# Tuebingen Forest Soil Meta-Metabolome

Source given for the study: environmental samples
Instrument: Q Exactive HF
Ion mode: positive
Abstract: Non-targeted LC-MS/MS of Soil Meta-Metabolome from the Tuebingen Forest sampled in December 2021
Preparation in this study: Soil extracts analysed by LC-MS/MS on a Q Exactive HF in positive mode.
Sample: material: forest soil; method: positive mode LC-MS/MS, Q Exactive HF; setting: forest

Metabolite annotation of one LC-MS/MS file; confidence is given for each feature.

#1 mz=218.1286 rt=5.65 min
mz = 120.0556, i = 100, ann = C6H6N3+
mz = 121.0594, i = 7
Interpretation: C12H16N3O+; most likely C12H15N3O as [M+H]+. No structure assigned.

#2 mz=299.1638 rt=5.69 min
mz = 155.0853, i = 100, ann = C12H11+
mz = 299.1638, i = 38, ann = precursor
mz = 253.1585, i = 36, ann = C18H21O+
mz = 211.1478, i = 26, ann = C16H19+
mz = 145.1010, i = 17
mz = 107.0857, i = 17, ann = C8H11+
mz = 156.0888, i = 15
mz = 109.1013, i = 14, ann = C8H13+
mz = 255.1739, i = 12, ann = C18H23O+
mz = 131.0855, i = 12
Interpretation: Composition C19H23O3+; not identified further. Possibly formed in the source.

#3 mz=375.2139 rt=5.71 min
mz = 375.2148, i = 100, ann = precursor
mz = 149.0961, i = 12, ann = C10H13O+
mz = 357.2041, i = 7, ann = C20H30NaO4+
mz = 74.0970, i = 7
mz = 121.1013, i = 7
mz = 271.2048, i = 6
mz = 253.1946, i = 5, ann = C19H25+
mz = 193.1221, i = 4, ann = C12H17O2+
mz = 147.1168, i = 4
mz = 299.2001, i = 4, ann = C20H27O2+
Interpretation: C20H32NaO5+; most likely C20H32O5 as [M+Na]+. No structure assigned.

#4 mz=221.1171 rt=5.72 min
mz = 99.0444, i = 100, ann = C5H7O2+
mz = 71.0497, i = 25, ann = C4H7O+
mz = 221.1171, i = 16, ann = precursor
mz = 175.1479, i = 9
mz = 119.0856, i = 9, ann = C9H11+
mz = 95.0859, i = 9, ann = C7H11+
mz = 107.0858, i = 8, ann = C8H11+
mz = 121.1013, i = 7
mz = 100.0477, i = 7
mz = 81.0704, i = 6, ann = C6H9+
Interpretation: Composition C13H17O3+; not identified further. Possibly formed in the source.

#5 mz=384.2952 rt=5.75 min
mz = 89.0601, i = 100, ann = C4H9O2+
mz = 85.1016, i = 43, ann = C6H13+
mz = 74.0970, i = 31
mz = 133.0859, i = 29
mz = 129.1274, i = 8, ann = C8H17O+
mz = 57.0705, i = 8, ann = C4H9+
mz = 177.1124, i = 7, ann = C8H17O4+
mz = 69.0705, i = 7, ann = C5H9+
mz = 73.0654, i = 6, ann = C4H9O+
mz = 303.1948, i = 6
Interpretation: Composition C18H42NO7+; not identified further. Likely class: Organooxygen compounds.

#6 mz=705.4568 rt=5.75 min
mz = 149.0960, i = 100, ann = C10H13O+
mz = 335.2213, i = 61, ann = C20H31O4+
mz = 271.2053, i = 54, ann = C19H27O+
mz = 317.2107, i = 46, ann = C20H29O3+
mz = 355.1881, i = 38
mz = 289.2157, i = 32, ann = C19H29O2+
mz = 189.1272, i = 18, ann = C13H17O+
mz = 336.2245, i = 14
mz = 272.2086, i = 12
mz = 121.1014, i = 12
Interpretation: Composition C40H65O10+; not identified further.

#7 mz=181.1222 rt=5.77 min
mz = 181.1221, i = 100, ann = precursor
mz = 121.1013, i = 56
mz = 111.0443, i = 48, ann = C6H7O2+
mz = 135.1168, i = 44, ann = C10H15+
mz = 107.0858, i = 39, ann = C8H11+
mz = 123.1169, i = 38, ann = C9H15+
mz = 163.1117, i = 33, ann = C11H15O+
mz = 125.0598, i = 29, ann = C7H9O2+
mz = 81.0704, i = 27, ann = C6H9+
mz = 95.0859, i = 26, ann = C7H11+
Interpretation: Composition C11H17O2+; not identified further.

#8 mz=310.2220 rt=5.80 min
mz = 103.0392, i = 100, ann = C4H7O3+
mz = 85.1016, i = 66, ann = C6H13+
mz = 89.0601, i = 65, ann = C4H9O2+
mz = 59.0497, i = 53, ann = C3H7O+
mz = 87.0444, i = 50, ann = C4H7O2+
mz = 163.0962, i = 38, ann = C7H15O4+
mz = 103.0755, i = 36, ann = C5H11O2+
mz = 147.1014, i = 27, ann = C7H15O3+
mz = 74.0969, i = 19
mz = 77.0602, i = 13, ann = C3H9O2+
Interpretation: C14H32NO6+; most likely C14H28O6 as [M+NH4]+. No structure assigned.

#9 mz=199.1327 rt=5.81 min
mz = 111.0443, i = 100, ann = C6H7O2+
mz = 145.1011, i = 34
mz = 181.1221, i = 29, ann = C11H17O2+
mz = 125.0598, i = 25, ann = C7H9O2+
mz = 163.1116, i = 21, ann = C11H15O+
mz = 107.0858, i = 19, ann = C8H11+
mz = 135.1168, i = 18, ann = C10H15+
mz = 159.1167, i = 15
mz = 95.0859, i = 15, ann = C7H11+
mz = 57.0705, i = 14, ann = C4H9+
Interpretation: Composition C11H19O3+; not identified further.

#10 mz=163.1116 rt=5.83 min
mz = 163.1116, i = 100, ann = precursor
mz = 107.0857, i = 81, ann = C8H11+
mz = 145.1011, i = 54
mz = 93.0703, i = 48, ann = C7H9+
mz = 121.1012, i = 44
mz = 139.9820, i = 38
mz = 135.0804, i = 37, ann = C9H11O+
mz = 81.0704, i = 34, ann = C6H9+
mz = 105.0701, i = 32, ann = C8H9+
mz = 95.0859, i = 32, ann = C7H11+
Interpretation: Composition C11H15O+; not identified further. May be an in-source fragment of 7.

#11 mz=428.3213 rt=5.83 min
mz = 89.0601, i = 100, ann = C4H9O2+
mz = 85.1016, i = 42, ann = C6H13+
mz = 133.0858, i = 31
mz = 74.0969, i = 15
mz = 129.1273, i = 8, ann = C8H17O+
mz = 73.0653, i = 7, ann = C4H9O+
mz = 177.1118, i = 7, ann = C8H17O4+
mz = 69.0704, i = 6, ann = C5H9+
mz = 57.0705, i = 6, ann = C4H9+
mz = 173.1534, i = 6, ann = C10H21O2+
Interpretation: C20H46NO8+; most likely C20H42O8 as [M+NH4]+. No structure assigned. Likely class: Organooxygen compounds.
Candidates for C20H42O8 [M+NH4]+, with the chance of each: CCCCCCOCCOCCOCCOCCOCCOCCOCCO: 0.47 | CCC(C)CCOCCOCCOCCOCCOCCOCCOCCO: 0.12 | not listed: 0.41

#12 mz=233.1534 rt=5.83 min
mz = 233.1531, i = 100, ann = precursor
mz = 163.1115, i = 77, ann = C11H15O+
mz = 175.1115, i = 46, ann = C12H15O+
mz = 133.1010, i = 46
mz = 189.1271, i = 44, ann = C13H17O+
mz = 119.0855, i = 41, ann = C9H11+
mz = 107.0857, i = 35, ann = C8H11+
mz = 147.1166, i = 35
mz = 145.1010, i = 34
mz = 121.0648, i = 34, ann = C8H9O+
Interpretation: Composition C15H21O2+; not identified further.
Candidates, with the chance of each: C=C1C(=O)OC2CC3(C)CCCC(=C)C3CC12 as [M+H]+: 0.13 | Nardosinone, CC1CCC=C2C(=O)CC3OOC(C)(C)C3C21C as [M+H-H2O]+: 0.06 | not listed: 0.81

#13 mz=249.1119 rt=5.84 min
mz = 149.0595, i = 100, ann = C9H9O2+
mz = 121.0284, i = 32, ann = C7H5O2+
mz = 231.1375, i = 23
mz = 189.0908, i = 19, ann = C12H13O2+
mz = 249.1101, i = 13, ann = precursor
mz = 150.0629, i = 11
mz = 147.0803, i = 9, ann = C10H11O+
mz = 233.0593, i = 9
mz = 175.1115, i = 9, ann = C12H15O+
mz = 161.0595, i = 7, ann = C10H9O2+
Interpretation: Composition C14H17O4+; not identified further.

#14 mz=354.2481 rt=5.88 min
mz = 103.0392, i = 100, ann = C4H7O3+
mz = 103.0755, i = 60, ann = C5H11O2+
mz = 85.1016, i = 60, ann = C6H13+
mz = 89.0601, i = 55, ann = C4H9O2+
mz = 59.0497, i = 35, ann = C3H7O+
mz = 87.0444, i = 19, ann = C4H7O2+
mz = 133.0858, i = 12
mz = 129.1273, i = 11, ann = C8H17O+
mz = 121.0860, i = 10
mz = 69.0704, i = 8, ann = C5H9+
Interpretation: C16H36NO7+; most likely C16H32O7 as [M+NH4]+. No structure assigned. Likely class: Carboxylic acids and derivatives.
Candidates for C16H32O7 [M+NH4]+, with the chance of each: 2-[2-[2-[2-(2-hexoxyethoxy)ethoxy]ethoxy]ethoxy]acetic acid, CCCCCCOCCOCCOCCOCCOCC(=O)O: 0.43 | not listed: 0.57

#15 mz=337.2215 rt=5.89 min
mz = 103.0392, i = 100, ann = C4H7O3+
mz = 85.1016, i = 62, ann = C6H13+
mz = 89.0601, i = 55, ann = C4H9O2+
mz = 103.0755, i = 46, ann = C5H11O2+
mz = 59.0498, i = 43, ann = C3H7O+
mz = 87.0444, i = 24, ann = C4H7O2+
mz = 133.0861, i = 10
mz = 57.0705, i = 9, ann = C4H9+
mz = 74.0969, i = 9
mz = 69.0704, i = 9, ann = C5H9+
Interpretation: C16H33O7+; most likely C16H32O7 as [M+H]+. No structure assigned.
Candidates for C16H32O7 [M+H]+, with the chance of each: 2-[2-[2-[2-(2-hexoxyethoxy)ethoxy]ethoxy]ethoxy]acetic acid, CCCCCCOCCOCCOCCOCCOCC(=O)O: 0.29 | not listed: 0.71

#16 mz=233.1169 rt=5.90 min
mz = 149.0594, i = 100, ann = C9H9O2+
mz = 205.1219, i = 55, ann = C13H17O2+
mz = 121.0284, i = 26, ann = C7H5O2+
mz = 69.0340, i = 23, ann = C4H5O+
mz = 233.1167, i = 11, ann = precursor
mz = 150.0628, i = 11
mz = 206.1253, i = 9
Interpretation: Composition C14H17O3+; not identified further. Likely class: Organooxygen compounds.

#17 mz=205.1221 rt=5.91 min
mz = 149.0596, i = 100, ann = C9H9O2+
mz = 205.1221, i = 66, ann = precursor
mz = 121.0285, i = 40, ann = C7H5O2+
mz = 147.1167, i = 14
mz = 150.0629, i = 10
mz = 165.1272, i = 9
mz = 119.0856, i = 7, ann = C9H11+
mz = 161.1323, i = 7, ann = C12H17+
mz = 149.0957, i = 7, ann = C10H13O+
mz = 121.1013, i = 7
Interpretation: Composition C13H17O2+; not identified further. Possibly formed in the source. Possibly an in-source product of 16.

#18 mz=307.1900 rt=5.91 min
mz = 247.1689, i = 100, ann = C16H23O2+
mz = 229.1584, i = 36, ann = C16H21O+
mz = 74.0969, i = 32
mz = 95.0858, i = 27, ann = C7H11+
mz = 109.1013, i = 24, ann = C8H13+
mz = 248.1723, i = 21
mz = 123.1168, i = 19, ann = C9H15+
mz = 81.0703, i = 19, ann = C6H9+
mz = 201.1635, i = 17, ann = C15H21+
mz = 107.0857, i = 17, ann = C8H11+
Interpretation: C18H27O4+; most likely C18H26O4 as [M+H]+. No structure assigned.
Candidates for C18H26O4 [M+H]+, with the chance of each: CC(=O)OC1C(=O)C2(C)C(C)=CCCC2C(C)(CC=O)C1C: 0.14 | CC(=O)OC1CC2(C)OC3C=C(C)CCC3(C)C1(C)C21CO1: 0.04 | CC(=O)OC1CCC2(C)C3(C)CCC(C)=CC3OC1C21CO1: 0.04 | CC(=O)OCC1=CCC(C)(C)C(=O)C(C)CC(C)=CC(=O)C1: 0.03 | CC(=O)OC1CCC2(C)C3=CC(=O)OC3(C)CCC2C1(C)C: 0.03 | not listed: 0.72

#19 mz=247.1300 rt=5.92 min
mz = 247.1296, i = 100, ann = precursor
mz = 149.0595, i = 79, ann = C9H9O2+
mz = 109.1013, i = 58, ann = C8H13+
mz = 229.1583, i = 55
mz = 95.0858, i = 55, ann = C7H11+
mz = 201.1634, i = 53
mz = 205.1221, i = 53, ann = C13H17O2+
mz = 203.1428, i = 42
mz = 145.1010, i = 39
mz = 119.0856, i = 39, ann = C9H11+
Interpretation: Composition C13H20NaO3+; not identified further. This ion alone may not settle the call.

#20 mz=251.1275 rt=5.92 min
mz = 149.0596, i = 100, ann = C9H9O2+
mz = 205.1220, i = 72, ann = C13H17O2+
mz = 233.1169, i = 34, ann = C14H17O3+
mz = 121.0285, i = 14, ann = C7H5O2+
mz = 69.0340, i = 13, ann = C4H5O+
mz = 206.1255, i = 11
mz = 150.0629, i = 11
mz = 234.1204, i = 6
Interpretation: C14H19O4+; most likely C14H18O4 as [M+H]+. No structure assigned. Likely class: Organooxygen compounds.
Candidates for C14H18O4 [M+H]+, with the chance of each: 5-(4-ethoxyphenyl)-3-methyl-5-oxopentanoic acid, CCOc1ccc(C(=O)CC(C)CC(=O)O)cc1: 0.22 | 6-(4-ethoxyphenyl)-6-oxohexanoic acid, CCOc1ccc(C(=O)CCCCC(=O)O)cc1: 0.17 | not listed: 0.61

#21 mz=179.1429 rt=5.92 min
mz = 121.1012, i = 100
mz = 161.1323, i = 42, ann = C12H17+
mz = 179.1427, i = 35, ann = precursor
mz = 93.0702, i = 30, ann = C7H9+
mz = 107.0857, i = 22, ann = C8H11+
mz = 119.0856, i = 22, ann = C9H11+
mz = 123.0805, i = 21, ann = C8H11O+
mz = 135.1167, i = 17, ann = C10H15+
mz = 95.0859, i = 14, ann = C7H11+
mz = 81.0704, i = 14, ann = C6H9+
Interpretation: C12H19O+; most likely C12H18O as [M+H]+. No structure assigned.

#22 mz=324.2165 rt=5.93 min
mz = 74.0969, i = 100
mz = 132.1018, i = 32
mz = 57.0705, i = 10, ann = C4H9+
mz = 194.0963, i = 4
mz = 75.1002, i = 4
Interpretation: Composition C18H30NO4+; not identified further. This ion alone may not settle the call.

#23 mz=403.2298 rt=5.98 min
mz = 403.2297, i = 100, ann = precursor
mz = 345.2244, i = 24, ann = C16H34NaO6+
mz = 74.0970, i = 6
mz = 346.2279, i = 5
Interpretation: C18H36NaO8+; most likely C18H36O8 as [M+Na]+. No structure assigned. Likely class: Carboxylic acids and derivatives.
Candidates for C18H36O8 [M+Na]+, with the chance of each: CCCCCCOCCOCCOCCOCCOCCOCC(=O)O: 0.49 | not listed: 0.51

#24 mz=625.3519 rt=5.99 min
mz = 185.0960, i = 100, ann = C13H13O+
mz = 313.1795, i = 85, ann = C20H25O3+
mz = 314.1830, i = 21
mz = 186.0995, i = 15
mz = 267.1742, i = 11, ann = C19H23O+
mz = 211.1117, i = 10, ann = C15H15O+
mz = 197.0961, i = 10, ann = C14H13O+
mz = 315.1925, i = 5
Interpretation: Composition C40H49O6+; not identified further.

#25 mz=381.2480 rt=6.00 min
mz = 103.0393, i = 100, ann = C4H7O3+
mz = 74.0970, i = 95
mz = 89.0602, i = 64, ann = C4H9O2+
mz = 85.1017, i = 53, ann = C6H13+
mz = 59.0498, i = 35, ann = C3H7O+
mz = 103.0757, i = 23, ann = C5H11O2+
mz = 87.0446, i = 22, ann = C4H7O2+
mz = 57.0706, i = 15, ann = C4H9+
mz = 107.0858, i = 8, ann = C8H11+
mz = 73.0654, i = 8, ann = C4H9O+
Interpretation: C18H37O8+; most likely C18H36O8 as [M+H]+. No structure assigned.
Candidates for C18H36O8 [M+H]+, with the chance of each: CCCCCCOCCOCCOCCOCCOCCOCC(=O)O: 0.29 | not listed: 0.71

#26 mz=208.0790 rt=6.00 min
mz = 152.0163, i = 100, ann = C7H6NOS+
mz = 208.0788, i = 36, ann = precursor
mz = 57.0705, i = 14, ann = C4H9+
mz = 153.0198, i = 8
mz = 107.0858, i = 5, ann = C8H11+
mz = 155.0854, i = 5
mz = 181.0647, i = 5
mz = 154.0117, i = 4
mz = 95.0858, i = 4, ann = C7H11+
mz = 81.0704, i = 4, ann = C6H9+
Interpretation: C11H14NOS+; most likely C11H13NOS as [M+H]+. No structure assigned.

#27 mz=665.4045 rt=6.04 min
mz = 315.1951, i = 100, ann = C20H27O3+
mz = 333.2057, i = 84, ann = C20H29O4+
mz = 316.1983, i = 27
mz = 334.2085, i = 21
mz = 269.1893, i = 19
mz = 251.1797, i = 11, ann = C19H23+
mz = 147.0808, i = 9, ann = C10H11O+
mz = 132.1021, i = 9
mz = 89.0601, i = 9
mz = 74.0969, i = 8
Interpretation: Composition C40H57O8+; not identified further. Likely class: Prenol lipids.

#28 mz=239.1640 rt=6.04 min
mz = 179.1429, i = 100, ann = C12H19O+
mz = 221.1534, i = 84, ann = C14H21O2+
mz = 135.1167, i = 53, ann = C10H15+
mz = 109.1014, i = 53, ann = C8H13+
mz = 121.1013, i = 44
mz = 137.0596, i = 43, ann = C8H9O2+
mz = 95.0858, i = 38, ann = C7H11+
mz = 175.1480, i = 36, ann = C13H19+
mz = 193.1585, i = 35, ann = C13H21O+
mz = 119.0856, i = 32, ann = C9H11+
Interpretation: C14H23O3+; most likely C14H22O3 as [M+H]+. No structure assigned.

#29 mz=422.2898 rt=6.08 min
mz = 74.0970, i = 100, ann = C4H12N+
mz = 103.0393, i = 11, ann = C4H7O3+
mz = 57.0706, i = 10, ann = C4H9+
mz = 339.1889, i = 9
mz = 89.0601, i = 8
mz = 85.1016, i = 6, ann = C6H13+
mz = 113.0600, i = 5, ann = C6H9O2+
mz = 75.1003, i = 5
Interpretation: Composition C24H40NO5+; not identified further.

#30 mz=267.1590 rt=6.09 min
mz = 205.1587, i = 100, ann = C14H21O+
mz = 161.1324, i = 83, ann = C12H17+
mz = 95.0859, i = 72, ann = C7H11+
mz = 119.0857, i = 64, ann = C9H11+
mz = 81.0704, i = 58, ann = C6H9+
mz = 121.1013, i = 54
mz = 107.0858, i = 53, ann = C8H11+
mz = 109.1015, i = 48, ann = C8H13+
mz = 133.1011, i = 44
mz = 93.0703, i = 43, ann = C7H9+
Interpretation: C15H23O4+; most likely C15H22O4 as [M+H]+. No structure assigned.
Candidates for C15H22O4 [M+H]+, with the chance of each: Deoxyartemisinin, CC1CCC2C(C)C(=O)OC3OC4(C)CCC1C32O4: 0.06 | Aogacillin A, C=C1C(=O)C(C)(O)C(=O)OC12C(C)CCCC2CC: 0.04 | not listed: 0.90

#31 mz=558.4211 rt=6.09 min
mz = 59.0498, i = 100, ann = C3H7O+
mz = 117.0912, i = 22, ann = C6H13O2+
mz = 57.0342, i = 11, ann = C3H5O+
mz = 74.0970, i = 7
mz = 175.1331, i = 5, ann = C9H19O3+
Interpretation: C27H56O10, seen as [M+NH4]+; assigned to PPG (9), CC(O)COC(C)COC(C)COC(C)COC(C)COC(C)COC(C)COC(C)COC(C)CO. Likely class: Organooxygen compounds.
Candidates for C27H56O10 [M+NH4]+, with the chance of each: PPG (9), CC(O)COC(C)COC(C)COC(C)COC(C)COC(C)COC(C)COC(C)COC(C)CO: 0.95 | not listed: 0.05

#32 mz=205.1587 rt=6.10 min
mz = 205.1584, i = 100, ann = precursor
mz = 147.1167, i = 97
mz = 165.1273, i = 58, ann = C11H17O+
mz = 105.0701, i = 51, ann = C8H9+
mz = 121.1013, i = 51
mz = 119.0856, i = 49, ann = C9H11+
mz = 161.1323, i = 48, ann = C12H17+
mz = 83.0860, i = 47, ann = C6H11+
mz = 135.0804, i = 46, ann = C9H11O+
mz = 107.0858, i = 42, ann = C8H11+
Interpretation: Composition C14H21O+; not identified further. Possibly an in-source product of 30.

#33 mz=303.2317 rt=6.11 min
mz = 123.1169, i = 100, ann = C9H15+
mz = 303.2323, i = 29, ann = precursor
mz = 74.0970, i = 28
mz = 81.0704, i = 26, ann = C6H9+
mz = 107.0858, i = 22, ann = C8H11+
mz = 95.0859, i = 22, ann = C7H11+
mz = 181.1220, i = 21, ann = C11H17O2+
mz = 109.1014, i = 21, ann = C8H13+
mz = 121.1013, i = 19
mz = 93.0703, i = 15, ann = C7H9+
Interpretation: Composition C20H31O2+; not identified further.

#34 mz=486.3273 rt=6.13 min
mz = 103.0393, i = 100, ann = C4H7O3+
mz = 89.0602, i = 65, ann = C4H9O2+
mz = 85.1017, i = 52, ann = C6H13+
mz = 87.0445, i = 17, ann = C4H7O2+
mz = 59.0498, i = 15, ann = C3H7O+
mz = 103.0756, i = 14, ann = C5H11O2+
mz = 133.0859, i = 13
mz = 129.1275, i = 11, ann = C8H17O+
mz = 73.0654, i = 9, ann = C4H9O+
mz = 147.0653, i = 8, ann = C6H11O4+
Interpretation: C22H48NO10+; most likely C22H44O10 as [M+NH4]+. No structure assigned. Likely class: Carboxylic acids and derivatives.
Candidates for C22H44O10 [M+NH4]+, with the chance of each: CCCCCCOCCOCCOCCOCCOCCOCCOCCOCC(=O)O: 0.45 | not listed: 0.55

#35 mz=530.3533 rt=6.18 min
mz = 103.0393, i = 100, ann = C4H7O3+
mz = 89.0602, i = 64, ann = C4H9O2+
mz = 85.1017, i = 53, ann = C6H13+
mz = 87.0445, i = 17, ann = C4H7O2+
mz = 133.0860, i = 14
mz = 59.0498, i = 12, ann = C3H7O+
mz = 103.0756, i = 11, ann = C5H11O2+
mz = 129.1275, i = 9, ann = C8H17O+
mz = 73.0654, i = 9, ann = C4H9O+
mz = 147.0653, i = 8, ann = C6H11O4+
Interpretation: C24H52NO11+; most likely C24H48O11 as [M+NH4]+. No structure assigned. Likely class: Carboxylic acids and derivatives.
Candidates for C24H48O11 [M+NH4]+, with the chance of each: CCCCCCOCCOCCOCCOCCOCCOCCOCCOCCOCC(=O)O: 0.43 | not listed: 0.57

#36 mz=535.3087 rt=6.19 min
mz = 535.3084, i = 100, ann = precursor
mz = 477.3031, i = 35, ann = C22H46NaO9+
mz = 478.3065, i = 9
mz = 479.3079, i = 2
Interpretation: C24H48NaO11+; most likely C24H48O11 as [M+Na]+. No structure assigned. Likely class: Carboxylic acids and derivatives. This ion alone may not settle the call.

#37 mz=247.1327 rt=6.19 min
mz = 247.1325, i = 100, ann = precursor
mz = 149.0597, i = 30, ann = C9H9O2+
mz = 229.1221, i = 29, ann = C15H17O2+
mz = 201.1274, i = 11, ann = C14H17O+
mz = 121.0286, i = 11, ann = C7H5O2+
mz = 203.1429, i = 9, ann = C14H19O+
mz = 161.0960, i = 7, ann = C11H13O+
mz = 205.0853, i = 6, ann = C12H13O3+
mz = 231.1379, i = 5
mz = 230.1255, i = 5
Interpretation: Composition C15H19O3+; not identified further.

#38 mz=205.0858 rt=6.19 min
mz = 161.0960, i = 100, ann = C11H13O+
mz = 205.0858, i = 80, ann = precursor
mz = 121.0649, i = 53, ann = C8H9O+
mz = 187.0752, i = 49, ann = C12H11O2+
mz = 91.0546, i = 33, ann = C7H7+
mz = 161.1321, i = 27
mz = 119.0493, i = 26, ann = C8H7O+
mz = 133.0648, i = 26, ann = C9H9O+
mz = 79.0184, i = 23, ann = C5H3O+
mz = 107.0494, i = 22, ann = C7H7O+
Interpretation: Composition C12H13O3+; not identified further.
